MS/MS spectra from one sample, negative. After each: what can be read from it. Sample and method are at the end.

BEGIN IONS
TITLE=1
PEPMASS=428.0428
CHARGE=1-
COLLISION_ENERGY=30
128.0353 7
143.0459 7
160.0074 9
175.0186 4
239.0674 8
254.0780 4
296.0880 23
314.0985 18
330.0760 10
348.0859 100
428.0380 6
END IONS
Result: C12H18N3O10S2-; most likely C12H19N3O10S2 as [M-H]-. No structure assigned. RT 1.3 min.
Peak assignments: 128.0353 = C5H6NO3- | 143.0459 = C5H7N2O3- | 160.0074 = C5H6NO3S- | 175.0186 = C5H7N2O3S- | 314.0985 = C12H16N3O7- | 330.0760 = C12H16N3O6S- loss of H2O4S | 348.0859 = C12H18N3O7S- loss of SO3 | 428.0380 = C12H18N3O10S2- precursor
Candidates for C12H19N3O10S2 [M-H]-, with the chance of each: 22% CC(=O)NC(CCC(=O)NC(CSS(=O)(=O)O)C(=O)NCC(=O)O)C(=O)O (in silico) | 78% not listed

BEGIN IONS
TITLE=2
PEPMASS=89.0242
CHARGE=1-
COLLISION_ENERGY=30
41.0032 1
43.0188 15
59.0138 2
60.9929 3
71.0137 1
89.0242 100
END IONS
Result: Ion formula C3H5O3-; adduct and structure open. May be an in-source fragment. RT 1.2 min.
Peak assignments: 41.0032 = C2HO- loss of CH4O2 | 43.0188 = C2H3O- loss of CH2O2 | 59.0138 = C2H3O2- loss of CH2O | 60.9929 = CHO3- loss of C2H4 | 71.0137 = C3H3O2- loss of H2O | 89.0242 = C3H5O3- precursor

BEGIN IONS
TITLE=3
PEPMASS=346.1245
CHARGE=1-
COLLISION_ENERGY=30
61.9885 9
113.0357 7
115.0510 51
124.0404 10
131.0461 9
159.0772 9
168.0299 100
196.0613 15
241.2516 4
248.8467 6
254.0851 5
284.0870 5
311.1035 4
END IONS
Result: C13H20N3O8-; most likely C13H21N3O8 as [M-H]-. No structure assigned. RT 1.3 min.
Peak assignments: 113.0357 = C4H5N2O2- | 115.0510 = C4H7N2O2- | 124.0404 = C6H6NO2- | 131.0461 = C4H7N2O3- | 159.0772 = C6H11N2O3- | 168.0299 = C7H6NO4- | 196.0613 = C9H10NO4-
Candidates for C13H21N3O8 [M-H]-, with the chance of each: 20% CC(=O)NC(C(=O)NC(CC(=O)O)C(=O)NC(C)C(=O)O)C(C)O (in silico) | 80% not listed

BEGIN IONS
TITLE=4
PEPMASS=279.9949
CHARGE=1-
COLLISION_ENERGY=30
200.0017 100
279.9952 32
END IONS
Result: C8H10NO6S2-; most likely C8H11NO6S2 as [M-H]-. No structure assigned. RT 1.2 min.
Peak assignments: 200.0017 = C7H6NO4S- loss of CH4O2S | 279.9952 = C8H10NO6S2- precursor

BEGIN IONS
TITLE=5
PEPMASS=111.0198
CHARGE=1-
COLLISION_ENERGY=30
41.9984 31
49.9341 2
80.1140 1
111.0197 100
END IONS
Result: Ion formula C4H3N2O2-; adduct and structure open. May be an in-source fragment. RT 1.2 min.
Peak assignments: 41.9984 = CNO- loss of C3H3NO | 111.0197 = C4H3N2O2- precursor

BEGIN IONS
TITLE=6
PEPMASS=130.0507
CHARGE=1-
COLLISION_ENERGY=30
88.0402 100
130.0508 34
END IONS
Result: C5H8NO3-; most likely C5H9NO3 as [M-H]-. No structure assigned. RT 1.2 min.
Peak assignments: 88.0402 = C3H6NO2- loss of C2H2O | 130.0508 = C5H8NO3- precursor
Candidates for C5H9NO3 [M-H]-, with the chance of each: 50% N-acetylalanine, CC(=O)NC(C)C(=O)O | 17% N-Acetyl-beta-alanine, CC(=O)NCCC(=O)O | 33% not listed

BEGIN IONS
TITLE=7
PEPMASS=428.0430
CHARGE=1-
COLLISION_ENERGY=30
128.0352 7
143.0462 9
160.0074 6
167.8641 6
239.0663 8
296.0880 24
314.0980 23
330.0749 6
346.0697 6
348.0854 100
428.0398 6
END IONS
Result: C12H18N3O10S2-; most likely C12H19N3O10S2 as [M-H]-. No structure assigned. RT 1.2 min.
Peak assignments: 128.0352 = C5H6NO3- | 143.0462 = C5H7N2O3- | 160.0074 = C5H6NO3S- | 239.0663 = C10H11N2O5- | 314.0980 = C12H16N3O7- | 330.0749 = C12H16N3O6S- loss of H2O4S | 346.0697 = C12H16N3O7S- loss of H2O3S | 348.0854 = C12H18N3O7S- loss of SO3 | 428.0398 = C12H18N3O10S2- precursor
Candidates for C12H19N3O10S2 [M-H]-, with the chance of each: 22% CC(=O)NC(CCC(=O)NC(CSS(=O)(=O)O)C(=O)NCC(=O)O)C(=O)O (in silico) | 78% not listed

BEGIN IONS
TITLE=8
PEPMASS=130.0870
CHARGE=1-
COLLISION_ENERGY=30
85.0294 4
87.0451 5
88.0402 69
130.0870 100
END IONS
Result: C6H12NO2-; most likely C6H13NO2 as [M-H]-. No structure assigned. RT 1.2 min.
Peak assignments: 85.0294 = C4H5O2- loss of C2H7N | 87.0451 = C4H7O2- loss of C2H5N | 88.0402 = C3H6NO2- loss of C3H6 | 130.0870 = C6H12NO2- precursor
Candidates for C6H13NO2 [M-H]-, with the chance of each: 11% Leucine, CC(C)CC(N)C(=O)O | 6% 2-(propan-2-ylamino)propanoic acid, CC(C)NC(C)C(=O)O | 4% Isoleucine, CCC(C)C(N)C(=O)O | 79% not listed

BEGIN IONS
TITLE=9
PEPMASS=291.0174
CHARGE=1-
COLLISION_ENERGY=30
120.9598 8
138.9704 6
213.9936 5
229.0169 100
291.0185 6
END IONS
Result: C10H11O8S-; most likely C10H12O8S as [M-H]-. No structure assigned. RT 1.2 min.
Peak assignments: 120.9598 = C2HO4S- | 138.9704 = C2H3O5S- | 229.0169 = C9H9O5S- loss of CH2O3 | 291.0185 = C10H11O8S- precursor
Candidates for C10H12O8S [M-H]-, with the chance of each: 20% COc1cc(C(O)C(C(=O)O)S(=O)(=O)O)ccc1O (in silico) | 80% not listed

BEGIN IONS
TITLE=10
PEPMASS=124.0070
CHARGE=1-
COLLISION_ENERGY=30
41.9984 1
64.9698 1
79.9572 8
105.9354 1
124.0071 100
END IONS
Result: Best structure, with high confidence: Taurine, NCCS(=O)(=O)O (C2H7NO3S, [M-H]-). RT 1.2 min.
Peak assignments: 41.9984 = CNO- loss of CH6O2S | 64.9698 = HO2S- loss of C2H5NO | 124.0071 = C2H6NO3S- precursor
Candidates for C2H7NO3S [M-H]-, with the chance of each: 94% Taurine, NCCS(=O)(=O)O | 6% not listed

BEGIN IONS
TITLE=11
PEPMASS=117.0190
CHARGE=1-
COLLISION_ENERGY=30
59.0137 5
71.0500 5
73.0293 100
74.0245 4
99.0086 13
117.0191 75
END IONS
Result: Ion formula C4H5O4-; adduct and structure open. RT 1.3 min.
Peak assignments: 59.0137 = C2H3O2- loss of C2H2O2 | 73.0293 = C3H5O2- loss of CO2 | 99.0086 = C4H3O3- loss of H2O | 117.0191 = C4H5O4- precursor

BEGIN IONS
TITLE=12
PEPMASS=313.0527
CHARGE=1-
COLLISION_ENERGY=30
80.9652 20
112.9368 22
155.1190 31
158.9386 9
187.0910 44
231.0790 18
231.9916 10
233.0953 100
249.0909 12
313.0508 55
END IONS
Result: C9H17N2O6S2-; most likely C9H18N2O6S2 as [M-H]-. No structure assigned. RT 1.3 min.
Peak assignments: 80.9652 = HO3S- | 112.9368 = HO3S2- | 155.1190 = C8H15N2O- | 187.0910 = C8H15N2OS- | 233.0953 = C9H17N2O3S- loss of SO3 | 249.0909 = C9H17N2O4S- loss of O2S | 313.0508 = C9H17N2O6S2- precursor

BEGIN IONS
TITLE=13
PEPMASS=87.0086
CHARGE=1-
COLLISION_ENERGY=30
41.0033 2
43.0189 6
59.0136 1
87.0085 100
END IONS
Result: Ion formula C3H3O3-; adduct and structure open. RT 1.3 min.
Peak assignments: 41.0033 = C2HO- loss of CH2O2 | 43.0189 = C2H3O- loss of CO2 | 59.0136 = C2H3O2- loss of CO | 87.0085 = C3H3O3- precursor

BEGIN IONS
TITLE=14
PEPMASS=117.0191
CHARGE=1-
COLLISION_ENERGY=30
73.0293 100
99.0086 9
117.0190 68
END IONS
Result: Ion formula C4H5O4-; adduct and structure open. RT 1.2 min.
Peak assignments: 73.0293 = C3H5O2- loss of CO2 | 99.0086 = C4H3O3- loss of H2O | 117.0190 = C4H5O4- precursor

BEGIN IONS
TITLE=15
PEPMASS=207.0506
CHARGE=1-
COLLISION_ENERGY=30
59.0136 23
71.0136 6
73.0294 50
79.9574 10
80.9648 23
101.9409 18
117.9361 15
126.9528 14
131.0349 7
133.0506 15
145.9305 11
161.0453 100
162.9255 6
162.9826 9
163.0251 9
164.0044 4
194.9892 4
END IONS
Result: Ion formula C7H11O7-; adduct and structure open. RT 1.2 min.
Peak assignments: 59.0136 = C2H3O2- | 71.0136 = C3H3O2- | 73.0294 = C3H5O2- | 131.0349 = C5H7O4- loss of C2H4O3 | 133.0506 = C5H9O4- loss of C2H2O3 | 161.0453 = C6H9O5- loss of CH2O2 | 163.0251 = C5H7O6- loss of C2H4O

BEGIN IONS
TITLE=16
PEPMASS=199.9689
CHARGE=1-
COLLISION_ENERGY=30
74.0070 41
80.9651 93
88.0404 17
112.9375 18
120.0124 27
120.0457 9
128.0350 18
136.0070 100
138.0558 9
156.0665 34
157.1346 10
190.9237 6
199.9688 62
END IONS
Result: C3H7NO5S2, [M-H]-: Cysteine-S-sulfate or an isomer (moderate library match). NC(CSS(=O)(=O)O)C(=O)O. RT 1.2 min.
Peak assignments: 74.0070 = C2H4NS- | 80.9651 = HO3S- | 112.9375 = HO3S2- loss of C3H5NO2 | 120.0124 = C3H6NO2S- loss of SO3 | 136.0070 = C3H6NO3S- loss of O2S | 199.9688 = C3H6NO5S2- precursor

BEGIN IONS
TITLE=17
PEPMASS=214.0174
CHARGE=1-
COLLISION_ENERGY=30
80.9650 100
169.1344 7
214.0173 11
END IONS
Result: C8H8NO4S-; most likely C8H9NO4S as [M-H]-. No structure assigned. RT 1.2 min.
Peak assignments: 80.9650 = HO3S- | 214.0173 = C8H8NO4S- precursor

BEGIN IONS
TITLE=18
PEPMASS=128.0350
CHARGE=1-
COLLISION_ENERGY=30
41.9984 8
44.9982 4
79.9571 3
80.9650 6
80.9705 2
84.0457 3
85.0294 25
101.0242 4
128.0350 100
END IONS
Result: Ion formula C5H6NO3-; adduct and structure open. RT 1.3 min.
Peak assignments: 41.9984 = CNO- loss of C4H6O2 | 44.9982 = CHO2- loss of C4H5NO | 84.0457 = C4H6NO- loss of CO2 | 85.0294 = C4H5O2- loss of HNCO | 101.0242 = C4H5O3- loss of HCN | 128.0350 = C5H6NO3- precursor

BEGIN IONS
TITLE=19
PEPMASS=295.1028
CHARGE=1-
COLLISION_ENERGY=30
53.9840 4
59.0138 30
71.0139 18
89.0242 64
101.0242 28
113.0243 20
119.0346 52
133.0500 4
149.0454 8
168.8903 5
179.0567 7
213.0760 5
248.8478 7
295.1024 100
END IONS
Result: C11H19O9-; most likely C11H20O9 as [M-H]-. No structure assigned. RT 1.3 min.
Peak assignments: 59.0138 = C2H3O2- | 71.0139 = C3H3O2- | 89.0242 = C3H5O3- | 101.0242 = C4H5O3- | 113.0243 = C5H5O3- | 119.0346 = C4H7O4- | 133.0500 = C5H9O4- | 149.0454 = C5H9O5- | 213.0760 = C10H13O5- loss of CH6O4 | 295.1024 = C11H19O9- precursor

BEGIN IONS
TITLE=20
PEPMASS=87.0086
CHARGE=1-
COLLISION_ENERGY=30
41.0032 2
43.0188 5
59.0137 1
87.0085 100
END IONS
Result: Ion formula C3H3O3-; adduct and structure open. RT 1.2 min.
Peak assignments: 41.0032 = C2HO- loss of CH2O2 | 43.0188 = C2H3O- loss of CO2 | 59.0137 = C2H3O2- loss of CO | 87.0085 = C3H3O3- precursor

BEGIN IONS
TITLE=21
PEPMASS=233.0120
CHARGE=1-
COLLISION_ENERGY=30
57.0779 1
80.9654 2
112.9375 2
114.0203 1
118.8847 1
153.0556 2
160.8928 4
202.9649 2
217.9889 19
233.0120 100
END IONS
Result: C8H9O6S-; most likely C8H10O6S as [M-H]-. No structure assigned. RT 1.2 min.
Peak assignments: 80.9654 = HO3S- | 153.0556 = C8H9O3- loss of SO3 | 217.9889 = C7H6O6S-• | 233.0120 = C8H9O6S- precursor

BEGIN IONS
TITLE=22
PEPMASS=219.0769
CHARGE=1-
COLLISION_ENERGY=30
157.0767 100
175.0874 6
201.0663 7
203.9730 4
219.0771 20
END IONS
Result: Ion formula C11H11N2O3-; adduct and structure open. RT 1.2 min.
Peak assignments: 157.0767 = C10H9N2- loss of CH2O3 | 175.0874 = C10H11N2O- loss of CO2 | 201.0663 = C11H9N2O2- loss of H2O | 219.0771 = C11H11N2O3- precursor

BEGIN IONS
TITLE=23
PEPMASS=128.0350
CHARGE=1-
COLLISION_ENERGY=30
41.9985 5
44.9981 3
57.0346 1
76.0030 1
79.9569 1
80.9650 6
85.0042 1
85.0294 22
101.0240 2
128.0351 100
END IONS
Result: Ion formula C5H6NO3-; adduct and structure open. RT 1.2 min.
Peak assignments: 41.9985 = CNO- loss of C4H6O2 | 44.9981 = CHO2- loss of C4H5NO | 57.0346 = C3H5O- loss of C2HNO2 | 76.0030 = CH2NO3- loss of C4H4 | 85.0294 = C4H5O2- loss of HNCO | 101.0240 = C4H5O3- loss of HCN | 128.0351 = C5H6NO3- precursor

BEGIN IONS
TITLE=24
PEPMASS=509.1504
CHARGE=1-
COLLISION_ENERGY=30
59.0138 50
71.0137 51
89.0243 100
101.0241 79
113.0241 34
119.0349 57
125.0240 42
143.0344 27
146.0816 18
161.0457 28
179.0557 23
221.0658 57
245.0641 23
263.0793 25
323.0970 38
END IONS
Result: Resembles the [M+CH3COO]- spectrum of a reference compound (Cc1occc(=O)c1OC1OC(COC2OCC(O)(CO)C2O)C(O)C(O)C1O, m/z 479.1406); the precursor differs by +CH2O. (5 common, 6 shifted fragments) Likely C18H26O13, observed as [M+CH3COO]-. The link is tentative. RT 1.3 min.
Peak assignments: 59.0138 = C2H3O2- | 71.0137 = C3H3O2- | 89.0243 = C3H5O3- | 101.0241 = C4H5O3- | 113.0241 = C5H5O3- | 119.0349 = C4H7O4- | 125.0240 = C6H5O3- | 143.0344 = C6H7O4- | 161.0457 = C6H9O5- | 179.0557 = C6H11O6- | 221.0658 = C8H13O7- | 323.0970 = C12H19O10-

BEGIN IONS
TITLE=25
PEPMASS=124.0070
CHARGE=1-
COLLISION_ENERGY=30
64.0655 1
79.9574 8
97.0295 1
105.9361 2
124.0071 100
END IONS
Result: C2H6NO3S-; most likely C2H7NO3S as [M-H]-. No structure assigned. RT 1.3 min.
Candidates for C2H7NO3S [M-H]-, with the chance of each: 48% Taurine, NCCS(=O)(=O)O | 3% dimethylsulfamic acid, CN(C)S(=O)(=O)O | 49% not listed

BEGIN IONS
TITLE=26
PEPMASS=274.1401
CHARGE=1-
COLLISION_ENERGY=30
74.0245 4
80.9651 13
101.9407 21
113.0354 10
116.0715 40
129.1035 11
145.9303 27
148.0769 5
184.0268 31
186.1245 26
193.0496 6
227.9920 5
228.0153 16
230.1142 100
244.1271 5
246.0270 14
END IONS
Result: C11H20N3O5-; most likely C11H21N3O5 as [M-H]-. No structure assigned. RT 1.2 min.
Peak assignments: 74.0245 = C2H4NO2- | 113.0354 = C4H5N2O2- | 116.0715 = C5H10NO2- | 129.1035 = C6H13N2O- | 148.0769 = C9H10NO- | 186.1245 = C8H16N3O2- loss of C3H4O3 | 230.1142 = C9H16N3O4- loss of C2H4O

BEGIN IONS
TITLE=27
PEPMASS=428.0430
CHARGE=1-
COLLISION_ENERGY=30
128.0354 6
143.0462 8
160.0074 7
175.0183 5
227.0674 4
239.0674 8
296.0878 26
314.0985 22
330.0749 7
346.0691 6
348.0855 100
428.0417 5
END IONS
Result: C12H18N3O10S2-; most likely C12H19N3O10S2 as [M-H]-. No structure assigned. RT 1.2 min.
Peak assignments: 128.0354 = C5H6NO3- | 143.0462 = C5H7N2O3- | 160.0074 = C5H6NO3S- | 175.0183 = C5H7N2O3S- | 314.0985 = C12H16N3O7- | 330.0749 = C12H16N3O6S- loss of H2O4S | 348.0855 = C12H18N3O7S- loss of SO3 | 428.0417 = C12H18N3O10S2- precursor
Candidates for C12H19N3O10S2 [M-H]-, with the chance of each: 22% CC(=O)NC(CCC(=O)NC(CSS(=O)(=O)O)C(=O)NCC(=O)O)C(=O)O (in silico) | 78% not listed

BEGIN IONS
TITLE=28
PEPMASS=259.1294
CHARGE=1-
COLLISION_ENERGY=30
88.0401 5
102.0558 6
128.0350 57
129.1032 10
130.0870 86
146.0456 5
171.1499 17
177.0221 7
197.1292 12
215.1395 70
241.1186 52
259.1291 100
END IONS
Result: Ion formula C11H19N2O5-; adduct and structure open. Class: Carboxylic acids and derivatives. RT 1.2 min.
Peak assignments: 88.0401 = C3H6NO2- | 102.0558 = C4H8NO2- | 128.0350 = C5H6NO3- | 129.1032 = C6H13N2O- | 130.0870 = C6H12NO2- | 146.0456 = C5H8NO4- | 171.1499 = C9H19N2O- loss of C2O4 | 197.1292 = C10H17N2O2- loss of CH2O3 | 215.1395 = C10H19N2O3- loss of CO2 | 241.1186 = C11H17N2O4- loss of H2O | 259.1291 = C11H19N2O5- precursor

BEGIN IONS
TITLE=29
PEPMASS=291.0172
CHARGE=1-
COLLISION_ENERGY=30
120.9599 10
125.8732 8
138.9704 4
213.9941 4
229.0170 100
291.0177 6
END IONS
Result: C10H11O8S-; most likely C10H12O8S as [M-H]-. No structure assigned. RT 1.2 min.
Peak assignments: 120.9599 = C2HO4S- | 138.9704 = C2H3O5S- | 229.0170 = C9H9O5S- loss of CH2O3 | 291.0177 = C10H11O8S- precursor
Candidates for C10H12O8S [M-H]-, with the chance of each: 20% COc1cc(C(O)C(C(=O)O)S(=O)(=O)O)ccc1O (in silico) | 80% not listed

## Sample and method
Organism: Mus musculus
Mass spectrometer: Thermo Orbitrap Exploris 120
Study design: Young mice were gavaged with sodium fluoride at low or high dose or with saline for 8 weeks to test how fluoride affects the intestinal barrier and gut microbiota. Ileal contents were profiled by untargeted metabolomics to link metabolite changes to barrier and cytoskeleton effects.
Material: ileal contents
Extract: 80% methanol-water
Treatment: sodium fluoride (gavage)
Strain: C57BL/6J
Time: 8 weeks
Dose: 12 mg/kg
Data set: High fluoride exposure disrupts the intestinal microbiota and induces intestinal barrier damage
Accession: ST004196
